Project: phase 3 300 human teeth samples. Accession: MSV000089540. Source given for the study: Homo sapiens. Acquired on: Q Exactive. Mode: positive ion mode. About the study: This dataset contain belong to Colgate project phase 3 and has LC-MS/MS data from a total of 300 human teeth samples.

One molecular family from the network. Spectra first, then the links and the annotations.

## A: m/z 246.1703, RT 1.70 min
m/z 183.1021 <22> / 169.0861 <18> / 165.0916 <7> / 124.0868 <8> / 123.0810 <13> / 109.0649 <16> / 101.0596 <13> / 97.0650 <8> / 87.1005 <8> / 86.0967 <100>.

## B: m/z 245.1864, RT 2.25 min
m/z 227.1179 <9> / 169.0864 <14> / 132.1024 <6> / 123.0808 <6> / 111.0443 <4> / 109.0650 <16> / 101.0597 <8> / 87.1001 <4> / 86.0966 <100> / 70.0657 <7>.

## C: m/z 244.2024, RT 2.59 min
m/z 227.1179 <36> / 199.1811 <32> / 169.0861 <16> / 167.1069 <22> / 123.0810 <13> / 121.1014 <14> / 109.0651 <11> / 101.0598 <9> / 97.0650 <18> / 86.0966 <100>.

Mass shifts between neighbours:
B - C: 0.9841 (+O -HN)
A - B: 0.9839 (+O -HN)

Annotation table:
B: Formula C12H24N2O3, ion [M+H]+. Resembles Leucylleucine (CC(C)CC(N)C(=O)NC(CC(C)C)C(=O)O) but not peak for peak; possibly an isomer. Alternative with the same formula: H-Leu-Ile-OH (CCC(C)C(NC(=O)C(N)CC(C)C)C(=O)O). (Organic acids and derivatives > Carboxylic acids and derivatives)
C: C12H26N3O2+; most likely C12H25N3O2 as [M+H]+. No structure assigned. Likely class: Carboxylic acids and derivatives.
A: Composition C12H24NO4+; not identified further. Likely class: Carboxylic acids and derivatives.
